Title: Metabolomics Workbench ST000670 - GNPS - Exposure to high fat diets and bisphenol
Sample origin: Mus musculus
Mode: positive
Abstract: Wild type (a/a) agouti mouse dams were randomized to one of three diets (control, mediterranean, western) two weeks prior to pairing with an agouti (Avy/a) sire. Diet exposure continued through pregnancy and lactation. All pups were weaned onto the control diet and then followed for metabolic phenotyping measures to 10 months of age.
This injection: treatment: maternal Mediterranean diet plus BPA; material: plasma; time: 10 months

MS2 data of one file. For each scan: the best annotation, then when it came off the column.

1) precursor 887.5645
{"mz": [627.5349,887.5626,725.5569,341.3052,666.4839,542.4909], "intensity": [100,17,11,8,5,4], "ann": ["C41H71O4+","precursor","C42H77O9+","C21H41O3+","",""]}
Annotation: C47H84O13P+; most likely C47H83O13P as [M+H]+. No structure assigned. Class: Glycerophospholipids. Confidence 0.99. Observed at 5.9 min.

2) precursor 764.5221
{"mz": [764.5266,623.5040,728.5195,337.2744,184.0730,706.5393,579.5330], "intensity": [100,88,10,6,4,3,2], "ann": ["precursor","C41H67O4+","","C21H37O3+","C5H15NO4P+","",""]}
Annotation: The ion is C43H75NO8P+. Class: Glycerophospholipids. Confidence 0.99. Observed at 6.1 min.

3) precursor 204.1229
{"mz": [204.1239,85.0294,80.9495,162.1124,57.0344,121.9718,145.0527,144.1135,162.9732,156.0361,144.0994,162.0475,156.0449,120.9706,60.0794], "intensity": [100,74,33,23,13,12,10,10,5,5,4,3,2,2,2], "ann": ["precursor","C4H5O2+","","C7H16NO3+","C3H5O+","","","","","","","","","",""]}
Annotation: The ion is C9H18NO4+. Confidence 1.00. Observed at 0.4 min.
Ranked candidates for C9H18NO4 [M+H]+: Acetylcarnitine, CC(=O)OC(CC(=O)O)C[N+](C)(C)C: 30%; none of these: 70%

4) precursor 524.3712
{"mz": [184.0733,524.3693,506.3603,125.0002,86.0978,511.1974,522.6948,184.9603], "intensity": [100,75,14,6,3,3,3,2], "ann": ["C5H15NO4P+","precursor","C26H53NO6P+","C2H6O4P+","","","",""]}
Annotation: The ion is C26H55NO7P+. Class: Glycerophospholipids. Confidence 1.00. Observed at 2.2 min.

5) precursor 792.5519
{"mz": [792.5532,184.0731,705.5801,185.0762,603.5345,186.0770,778.5348,756.5513,687.5707,124.9995,704.5741], "intensity": [100,58,54,11,7,5,3,3,2,2,1], "ann": ["precursor","C5H15NO4P+","","","C39H71O4+","","C44H77NO8P+","","","",""]}
Annotation: The ion is C45H79NO8P+. Class: Glycerophospholipids. Confidence 0.91. Observed at 5.9 min.

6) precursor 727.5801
{"mz": [727.5738,184.0736,721.5815,668.4413,616.1750], "intensity": [100,45,24,3,2], "ann": ["precursor","C5H15NO4P+","","",""]}
Annotation: C41H80N2O6P+; most likely C41H79N2O6P as [M+H]+. No structure assigned. Class: Sphingolipids. Confidence 0.96. Observed at 5.6 min.

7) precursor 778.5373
{"mz": [778.5416,184.0740,754.5416,689.5626,776.0541], "intensity": [100,24,16,1,1], "ann": ["precursor","C5H15NO4P+","","",""]}
Annotation: C44H77NO8P+; most likely C44H76NO8P as [M+H]+. No structure assigned. Class: Glycerophospholipids. Confidence 0.97. Observed at 5.5 min.

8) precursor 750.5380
{"mz": [750.5405,387.2887,364.2600,609.5204,184.0732,510.2947,279.2664,732.5257,266.2837,361.2726], "intensity": [100,42,16,11,3,2,2,1,1,1], "ann": ["precursor","C25H39O3+","C18H39NO4P+","","C5H15NO4P+","C27H45NO6P+","","","",""]}
Annotation: The ion is C43H77NO7P+. Class: Glycerophospholipids. Confidence 1.00. Observed at 7.0 min.

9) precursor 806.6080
{"mz": [184.0734,803.9863,184.9607,125.0001,520.3395,185.0669,185.1669,184.8510,86.0978], "intensity": [100,16,6,6,4,3,2,2,2], "ann": ["C5H15NO4P+","","","C2H6O4P+","","","","",""]}
Annotation: The ion is C47H85NO7P+. Class: Glycerophospholipids. Confidence 0.99. Observed at 6.0 min.

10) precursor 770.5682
{"mz": [770.5702,184.0735,732.5530], "intensity": [100,48,23], "ann": ["precursor","C5H15NO4P+","C40H79NO8P+"]}
Annotation: C43H81NO8P+; most likely C43H80NO8P as [M+H]+. No structure assigned. Class: Glycerophospholipids. Confidence 0.91. Observed at 6.2 min.

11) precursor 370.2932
{"mz": [370.2956,314.1244,85.0294,191.1794,311.2217,313.1206,209.1902,135.1165,258.0586,332.2840,83.0507,60.0824,223.0610,144.1007,297.2402,353.2675,175.0162,133.0648,153.1267,334.3165,257.0582,167.1441,335.2595,176.0198,173.0977,121.1002,353.1802], "intensity": [100,15,8,7,5,4,3,2,2,2,2,1,1,1,1,1,1,1,1,1,1,1,1,1,1,1,1], "ann": ["precursor","","C4H5O2+","C14H23+","C18H31O4+","","C14H25O+","C10H15+","","","","","","","","C21H37O4+","","C9H9O+","C10H17O+","","","C11H19O+","C21H35O3+","","","",""]}
Annotation: Level 3: CAR 14:1 | C21H39NO4 | [M+H]+. Double-bond position and branching are not determined. Observed at 0.8 min.
